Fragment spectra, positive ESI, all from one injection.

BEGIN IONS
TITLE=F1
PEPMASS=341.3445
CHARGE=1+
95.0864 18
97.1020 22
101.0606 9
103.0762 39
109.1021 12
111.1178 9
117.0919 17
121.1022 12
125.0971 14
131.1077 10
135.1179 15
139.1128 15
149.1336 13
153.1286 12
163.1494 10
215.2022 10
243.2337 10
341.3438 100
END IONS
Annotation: The ion is C22H45O2+. (p = 1.00). Eluted at 63.2 min.
Peak assignments: m/z 95.0864 C7H11+ | m/z 97.1020 C7H13+ | m/z 101.0606 C5H9O2+ | m/z 103.0762 C5H11O2+ | m/z 109.1021 C8H13+ | m/z 111.1178 C8H15+ | m/z 117.0919 C6H13O2+ | m/z 121.1022 C9H13+ | m/z 125.0971 C8H13O+ | m/z 131.1077 C7H15O2+ | m/z 135.1179 C10H15+ | m/z 139.1128 C9H15O+ | m/z 149.1336 C11H17+ | m/z 153.1286 C10H17O+ | m/z 163.1494 C12H19+ | m/z 215.2022 C13H27O2+ | m/z 243.2337 C15H31O2+ (loss of C7H14) | m/z 341.3438 C22H45O2+ precursor

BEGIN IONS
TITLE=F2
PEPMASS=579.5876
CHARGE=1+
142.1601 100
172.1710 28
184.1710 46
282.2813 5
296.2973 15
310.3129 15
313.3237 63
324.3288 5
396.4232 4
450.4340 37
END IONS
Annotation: C37H75N2O2+; most likely C37H74N2O2 as [M+H]+. No structure assigned. (p = 0.95). Eluted at 66.9 min.
Peak assignments: m/z 142.1601 C9H20N+ | m/z 172.1710 C10H22NO+ | m/z 184.1710 C11H22NO+ | m/z 282.2813 C18H36NO+ | m/z 296.2973 C19H38NO+ | m/z 310.3129 C20H40NO+ | m/z 313.3237 C19H41N2O+ | m/z 324.3288 C21H42NO+ | m/z 396.4232 C26H54NO+ | m/z 450.4340 C29H56NO2+

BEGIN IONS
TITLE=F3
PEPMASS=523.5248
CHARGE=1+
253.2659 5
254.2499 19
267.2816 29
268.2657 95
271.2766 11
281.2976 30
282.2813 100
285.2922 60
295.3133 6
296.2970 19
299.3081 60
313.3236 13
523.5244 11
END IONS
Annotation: C33H67N2O2+; most likely C33H66N2O2 as [M+H]+. No structure assigned. (p = 0.96). Eluted at 64.0 min.
Chance of each structure for C33H66N2O2 [M+H]+: N-[(hexadecanoylamino)methyl]hexadecanamide, CCCCCCCCCCCCCCCC(=O)NCNC(=O)CCCCCCCCCCCCCCC: 0.11 | CCCCCCCCCCCCCCCC(=O)NCCNC(=O)CCCCCCCCCCCCCC (in silico): 0.07 | N-[3-(pentadecanoylamino)propyl]pentadecanamide, CCCCCCCCCCCCCCC(=O)NCCCNC(=O)CCCCCCCCCCCCCC: 0.04 | something else: 0.78
Peak assignments: m/z 253.2659 C16H33N2+ | m/z 254.2499 C16H32NO+ | m/z 267.2816 C17H35N2+ | m/z 268.2657 C17H34NO+ | m/z 271.2766 C16H35N2O+ | m/z 281.2976 C18H37N2+ | m/z 282.2813 C18H36NO+ | m/z 285.2922 C17H37N2O+ | m/z 295.3133 C19H39N2+ | m/z 296.2970 C19H38NO+ | m/z 299.3081 C18H39N2O+ | m/z 313.3236 C19H41N2O+ | m/z 523.5244 C33H67N2O2+ precursor

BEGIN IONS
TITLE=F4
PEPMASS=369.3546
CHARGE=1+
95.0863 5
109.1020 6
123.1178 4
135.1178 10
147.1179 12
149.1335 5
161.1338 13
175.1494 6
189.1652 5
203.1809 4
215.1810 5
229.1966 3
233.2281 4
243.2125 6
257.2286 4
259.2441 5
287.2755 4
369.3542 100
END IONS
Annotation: The ion is C27H45+. (p = 1.00). Eluted at 75.7 min.
Peak assignments: m/z 95.0863 C7H11+ | m/z 109.1020 C8H13+ | m/z 123.1178 C9H15+ | m/z 135.1178 C10H15+ | m/z 147.1179 C11H15+ | m/z 149.1335 C11H17+ | m/z 161.1338 C12H17+ | m/z 175.1494 C13H19+ | m/z 189.1652 C14H21+ | m/z 203.1809 C15H23+ | m/z 215.1810 C16H23+ | m/z 229.1966 C17H25+ | m/z 233.2281 C17H29+ | m/z 243.2125 C18H27+ | m/z 257.2286 C19H29+ | m/z 259.2441 C19H31+ | m/z 287.2755 C21H35+ (loss of C6H10) | m/z 369.3542 C27H45+ precursor

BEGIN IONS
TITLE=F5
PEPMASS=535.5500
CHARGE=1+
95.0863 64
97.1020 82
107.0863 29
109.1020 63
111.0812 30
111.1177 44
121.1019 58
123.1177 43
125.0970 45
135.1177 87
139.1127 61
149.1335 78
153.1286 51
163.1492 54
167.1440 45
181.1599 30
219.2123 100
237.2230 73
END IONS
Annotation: Tentative composition C36H71O2+. (p = 0.63). Eluted at 73.9 min.
Peak assignments: m/z 95.0863 C7H11+ | m/z 97.1020 C7H13+ | m/z 107.0863 C8H11+ | m/z 109.1020 C8H13+ | m/z 111.0812 C7H11O+ | m/z 111.1177 C8H15+ | m/z 121.1019 C9H13+ | m/z 123.1177 C9H15+ | m/z 125.0970 C8H13O+ | m/z 135.1177 C10H15+ | m/z 139.1127 C9H15O+ | m/z 149.1335 C11H17+ | m/z 153.1286 C10H17O+ | m/z 163.1492 C12H19+ | m/z 167.1440 C11H19O+ | m/z 181.1599 C12H21O+ | m/z 219.2123 C16H27+ | m/z 237.2230 C16H29O+

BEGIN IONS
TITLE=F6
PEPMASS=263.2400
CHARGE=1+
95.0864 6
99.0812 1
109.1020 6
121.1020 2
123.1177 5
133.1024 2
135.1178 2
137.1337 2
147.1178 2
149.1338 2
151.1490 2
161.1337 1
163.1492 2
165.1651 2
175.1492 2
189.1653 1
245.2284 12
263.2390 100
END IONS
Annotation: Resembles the [M+H-H2O]+ spectrum of FA 14:1 (m/z 209.1900); the precursor differs by +C4H6. That gives C18H31O+. The link is tentative. Eluted at 79.1 min.
Peak assignments: m/z 95.0864 C7H11+ | m/z 99.0812 C6H11O+ | m/z 109.1020 C8H13+ | m/z 121.1020 C9H13+ | m/z 123.1177 C9H15+ | m/z 133.1024 C10H13+ | m/z 135.1178 C10H15+ | m/z 137.1337 C10H17+ | m/z 147.1178 C11H15+ | m/z 149.1338 C11H17+ | m/z 151.1490 C11H19+ | m/z 161.1337 C12H17+ | m/z 163.1492 C12H19+ | m/z 165.1651 C12H21+ (loss of C6H10O) | m/z 175.1492 C13H19+ (loss of C5H12O) | m/z 189.1653 C14H21+ (loss of C4H10O) | m/z 245.2284 C18H29+ (loss of H2O) | m/z 263.2390 C18H31O+ precursor

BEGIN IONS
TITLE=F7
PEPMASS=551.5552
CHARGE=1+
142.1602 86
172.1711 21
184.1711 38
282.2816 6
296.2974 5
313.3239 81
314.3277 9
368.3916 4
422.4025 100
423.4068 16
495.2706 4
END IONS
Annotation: C35H71N2O2+; most likely C35H70N2O2 as [M+H]+. No structure assigned. (p = 0.98). Eluted at 64.9 min.
Peak assignments: m/z 142.1602 C9H20N+ | m/z 172.1711 C10H22NO+ | m/z 184.1711 C11H22NO+ | m/z 282.2816 C18H36NO+ | m/z 296.2974 C19H38NO+ | m/z 313.3239 C19H41N2O+ | m/z 368.3916 C24H50NO+ | m/z 422.4025 C27H52NO2+

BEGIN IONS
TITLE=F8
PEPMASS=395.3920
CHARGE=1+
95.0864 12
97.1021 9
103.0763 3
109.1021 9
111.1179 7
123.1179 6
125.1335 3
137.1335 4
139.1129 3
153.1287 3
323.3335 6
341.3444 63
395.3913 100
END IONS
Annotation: Tentative composition C26H51O2+. (p = 0.89). Eluted at 63.1 min.
Peak assignments: m/z 95.0864 C7H11+ | m/z 97.1021 C7H13+ | m/z 103.0763 C5H11O2+ | m/z 109.1021 C8H13+ | m/z 111.1179 C8H15+ | m/z 123.1179 C9H15+ | m/z 125.1335 C9H17+ | m/z 137.1335 C10H17+ | m/z 139.1129 C9H15O+ | m/z 153.1287 C10H17O+ | m/z 323.3335 C22H43O+ (loss of C4H8O) | m/z 341.3444 C22H45O2+ (loss of C4H6) | m/z 395.3913 C26H51O2+ precursor

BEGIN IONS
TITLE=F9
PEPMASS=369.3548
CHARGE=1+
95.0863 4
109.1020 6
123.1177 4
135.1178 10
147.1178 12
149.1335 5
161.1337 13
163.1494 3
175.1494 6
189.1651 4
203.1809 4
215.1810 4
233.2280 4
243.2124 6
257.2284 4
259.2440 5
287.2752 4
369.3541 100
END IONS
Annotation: The ion is C27H45+. (p = 1.00). Eluted at 76.8 min.
Peak assignments: m/z 95.0863 C7H11+ | m/z 109.1020 C8H13+ | m/z 123.1177 C9H15+ | m/z 135.1178 C10H15+ | m/z 147.1178 C11H15+ | m/z 149.1335 C11H17+ | m/z 161.1337 C12H17+ | m/z 163.1494 C12H19+ | m/z 175.1494 C13H19+ | m/z 189.1651 C14H21+ | m/z 203.1809 C15H23+ | m/z 215.1810 C16H23+ | m/z 233.2280 C17H29+ | m/z 243.2124 C18H27+ | m/z 257.2284 C19H29+ | m/z 259.2440 C19H31+ | m/z 287.2752 C21H35+ (loss of C6H10) | m/z 369.3541 C27H45+ precursor

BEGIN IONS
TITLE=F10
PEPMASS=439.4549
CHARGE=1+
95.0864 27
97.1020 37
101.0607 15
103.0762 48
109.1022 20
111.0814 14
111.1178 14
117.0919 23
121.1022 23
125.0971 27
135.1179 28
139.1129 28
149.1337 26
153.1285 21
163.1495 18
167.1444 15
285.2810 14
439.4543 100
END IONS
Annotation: C29H59O2+; most likely C29H58O2 as [M+H]+. No structure assigned. (p = 0.95). Eluted at 70.3 min.
Chance of each structure for C29H58O2 [M+H]+: Methyl octacosanoate, CCCCCCCCCCCCCCCCCCCCCCCCCCCC(=O)OC: 0.24 | ethyl heptacosanoate, CCCCCCCCCCCCCCCCCCCCCCCCCCC(=O)OCC: 0.04 | pentyl tetracosanoate, CCCCCCCCCCCCCCCCCCCCCCCC(=O)OCCCCC: 0.04 | something else: 0.68
Peak assignments: m/z 95.0864 C7H11+ | m/z 97.1020 C7H13+ | m/z 101.0607 C5H9O2+ | m/z 103.0762 C5H11O2+ | m/z 109.1022 C8H13+ | m/z 111.0814 C7H11O+ | m/z 111.1178 C8H15+ | m/z 117.0919 C6H13O2+ | m/z 121.1022 C9H13+ | m/z 125.0971 C8H13O+ | m/z 135.1179 C10H15+ | m/z 139.1129 C9H15O+ | m/z 149.1337 C11H17+ | m/z 153.1285 C10H17O+ | m/z 163.1495 C12H19+ | m/z 167.1444 C11H19O+ | m/z 285.2810 C18H37O2+ | m/z 439.4543 C29H59O2+ precursor

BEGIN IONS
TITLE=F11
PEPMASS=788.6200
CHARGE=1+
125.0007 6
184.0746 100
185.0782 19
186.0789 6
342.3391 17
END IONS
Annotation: phosphatidylcholine; PC 36:1; C44H86NO8P; [M+H]+. Eluted at 65.4 min.
Peak assignments: m/z 125.0007 C2H6O4P+ | m/z 184.0746 C5H15NO4P+ | m/z 342.3391 C21H44NO2+

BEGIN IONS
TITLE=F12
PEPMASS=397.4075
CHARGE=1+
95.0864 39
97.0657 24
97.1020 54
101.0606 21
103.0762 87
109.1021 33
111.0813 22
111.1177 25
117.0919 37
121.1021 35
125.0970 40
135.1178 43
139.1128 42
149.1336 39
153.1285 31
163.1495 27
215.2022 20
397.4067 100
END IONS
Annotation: Tentative composition C26H53O2+. (p = 0.85). Eluted at 67.8 min.
Peak assignments: m/z 95.0864 C7H11+ | m/z 97.0657 C6H9O+ | m/z 97.1020 C7H13+ | m/z 101.0606 C5H9O2+ | m/z 103.0762 C5H11O2+ | m/z 109.1021 C8H13+ | m/z 111.0813 C7H11O+ | m/z 111.1177 C8H15+ | m/z 117.0919 C6H13O2+ | m/z 121.1021 C9H13+ | m/z 125.0970 C8H13O+ | m/z 135.1178 C10H15+ | m/z 139.1128 C9H15O+ | m/z 149.1336 C11H17+ | m/z 153.1285 C10H17O+ | m/z 163.1495 C12H19+ | m/z 215.2022 C13H27O2+ | m/z 397.4067 C26H53O2+ precursor

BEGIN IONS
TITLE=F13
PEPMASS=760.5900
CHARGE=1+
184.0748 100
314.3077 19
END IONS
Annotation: C42H83NO8P+; most likely C42H82NO8P as [M+H]+. No structure assigned. (p = 0.93). Eluted at 66.1 min.
Peak assignments: m/z 184.0748 C5H15NO4P+ | m/z 314.3077 C19H40NO2+

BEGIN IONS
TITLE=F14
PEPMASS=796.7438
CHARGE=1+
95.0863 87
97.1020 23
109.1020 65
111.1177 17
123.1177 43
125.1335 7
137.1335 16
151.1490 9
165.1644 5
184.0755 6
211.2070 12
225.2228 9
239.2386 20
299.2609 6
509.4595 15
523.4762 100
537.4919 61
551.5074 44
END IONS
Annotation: Lipid: TG 46:0 (C49H94O6, [M+NH4]+). Eluted at 74.0 min.
Peak assignments: m/z 95.0863 C7H11+ | m/z 97.1020 C7H13+ | m/z 109.1020 C8H13+ | m/z 111.1177 C8H15+ | m/z 123.1177 C9H15+ | m/z 125.1335 C9H17+ | m/z 137.1335 C10H17+ | m/z 151.1490 C11H19+ | m/z 165.1644 C12H21+ | m/z 211.2070 C14H27O+ | m/z 225.2228 C15H29O+ | m/z 239.2386 C16H31O+ | m/z 299.2609 C18H35O3+ | m/z 509.4595 C32H61O4+ | m/z 523.4762 C33H63O4+ | m/z 537.4919 C34H65O4+ | m/z 551.5074 C35H67O4+

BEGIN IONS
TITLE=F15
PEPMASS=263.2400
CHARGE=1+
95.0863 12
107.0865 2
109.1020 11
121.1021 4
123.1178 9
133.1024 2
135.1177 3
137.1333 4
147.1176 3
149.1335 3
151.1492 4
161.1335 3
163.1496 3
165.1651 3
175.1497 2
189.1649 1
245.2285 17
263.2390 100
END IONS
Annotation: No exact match. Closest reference: FA 14:1 ([M+H-H2O]+ 209.1900), shifted by +54.0470 (+C4H6). That gives C18H31O+. The formula is firmer than the structure. Eluted at 80.3 min.
Peak assignments: m/z 95.0863 C7H11+ | m/z 107.0865 C8H11+ | m/z 109.1020 C8H13+ | m/z 121.1021 C9H13+ | m/z 123.1178 C9H15+ | m/z 133.1024 C10H13+ | m/z 135.1177 C10H15+ | m/z 137.1333 C10H17+ | m/z 147.1176 C11H15+ | m/z 149.1335 C11H17+ | m/z 151.1492 C11H19+ | m/z 161.1335 C12H17+ | m/z 163.1496 C12H19+ | m/z 165.1651 C12H21+ (loss of C6H10O) | m/z 175.1497 C13H19+ (loss of C5H12O) | m/z 189.1649 C14H21+ (loss of C4H10O) | m/z 245.2285 C18H29+ (loss of H2O) | m/z 263.2390 C18H31O+ precursor

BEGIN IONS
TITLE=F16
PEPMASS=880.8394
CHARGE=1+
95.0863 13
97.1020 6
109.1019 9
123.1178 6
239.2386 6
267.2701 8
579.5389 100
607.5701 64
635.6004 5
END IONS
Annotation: Lipid: TG 52:0 (C55H106O6, [M+NH4]+). Eluted at 75.8 min.
Peak assignments: m/z 95.0863 C7H11+ | m/z 97.1020 C7H13+ | m/z 109.1019 C8H13+ | m/z 123.1178 C9H15+ | m/z 239.2386 C16H31O+ | m/z 267.2701 C18H35O+ | m/z 579.5389 C37H71O4+ | m/z 607.5701 C39H75O4+ | m/z 635.6004 C41H79O4+

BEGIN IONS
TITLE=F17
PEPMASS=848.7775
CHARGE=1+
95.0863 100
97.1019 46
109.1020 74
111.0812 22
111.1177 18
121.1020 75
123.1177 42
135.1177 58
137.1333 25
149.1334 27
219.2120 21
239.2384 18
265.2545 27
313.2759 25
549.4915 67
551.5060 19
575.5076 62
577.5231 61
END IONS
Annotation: [M+NH4]+ of TG 50:2, C53H98O6 (rule-based lipid annotation). Eluted at 74.3 min.
Peak assignments: m/z 95.0863 C7H11+ | m/z 97.1019 C7H13+ | m/z 109.1020 C8H13+ | m/z 111.0812 C7H11O+ | m/z 111.1177 C8H15+ | m/z 121.1020 C9H13+ | m/z 123.1177 C9H15+ | m/z 135.1177 C10H15+ | m/z 137.1333 C10H17+ | m/z 149.1334 C11H17+ | m/z 219.2120 C16H27+ | m/z 239.2384 C16H31O+ | m/z 265.2545 C18H33O+ | m/z 313.2759 C19H37O3+ | m/z 549.4915 C35H65O4+ | m/z 551.5060 C35H67O4+ | m/z 575.5076 C37H67O4+ | m/z 577.5231 C37H69O4+

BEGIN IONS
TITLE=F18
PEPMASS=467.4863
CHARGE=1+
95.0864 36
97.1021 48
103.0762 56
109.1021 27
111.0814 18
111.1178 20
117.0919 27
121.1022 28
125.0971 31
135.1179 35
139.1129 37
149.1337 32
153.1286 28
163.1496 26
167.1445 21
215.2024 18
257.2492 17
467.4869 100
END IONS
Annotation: C31H63O2+; most likely C31H62O2 as [M+H]+. No structure assigned. (p = 0.76). Eluted at 71.6 min.
Chance of each structure for C31H62O2 [M+H]+: Methyl triacontanoate, CCCCCCCCCCCCCCCCCCCCCCCCCCCCCC(=O)OC: 0.12 | something else: 0.88
Peak assignments: m/z 95.0864 C7H11+ | m/z 97.1021 C7H13+ | m/z 103.0762 C5H11O2+ | m/z 109.1021 C8H13+ | m/z 111.0814 C7H11O+ | m/z 111.1178 C8H15+ | m/z 117.0919 C6H13O2+ | m/z 121.1022 C9H13+ | m/z 125.0971 C8H13O+ | m/z 135.1179 C10H15+ | m/z 139.1129 C9H15O+ | m/z 149.1337 C11H17+ | m/z 153.1286 C10H17O+ | m/z 163.1496 C12H19+ | m/z 167.1445 C11H19O+ | m/z 215.2024 C13H27O2+ | m/z 257.2492 C16H33O2+ | m/z 467.4869 C31H63O2+ precursor

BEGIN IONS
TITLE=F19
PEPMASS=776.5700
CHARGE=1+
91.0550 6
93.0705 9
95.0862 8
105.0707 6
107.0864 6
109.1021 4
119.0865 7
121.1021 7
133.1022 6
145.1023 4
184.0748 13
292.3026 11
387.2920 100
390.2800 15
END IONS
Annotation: The ion is C45H79NO7P+. (p = 1.00). Eluted at 64.6 min.
Peak assignments: m/z 91.0550 C7H7+ | m/z 93.0705 C7H9+ | m/z 95.0862 C7H11+ | m/z 105.0707 C8H9+ | m/z 107.0864 C8H11+ | m/z 109.1021 C8H13+ | m/z 119.0865 C9H11+ | m/z 121.1021 C9H13+ | m/z 133.1022 C10H13+ | m/z 145.1023 C11H13+ | m/z 184.0748 C5H15NO4P+ | m/z 292.3026 C20H38N+ | m/z 387.2920 C25H39O3+ | m/z 390.2800 C20H41NO4P+

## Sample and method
Organism: Mus musculus
Mass spectrometer: LTQ Orbitrap Velos
Study design: Lipidomics of mouse dendritic cells infected with wild-type West Nile virus (NY strain), compared with mock-inoculated and untreated cells. Cells were sampled over a time course from 0 to 24 hours with two biological replicates per condition.
Preparation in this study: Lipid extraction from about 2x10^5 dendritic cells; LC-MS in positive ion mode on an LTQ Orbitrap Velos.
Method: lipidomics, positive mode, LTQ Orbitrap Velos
Time: 4 h
Material: dendritic cells
Treatment: mock inoculum
Project: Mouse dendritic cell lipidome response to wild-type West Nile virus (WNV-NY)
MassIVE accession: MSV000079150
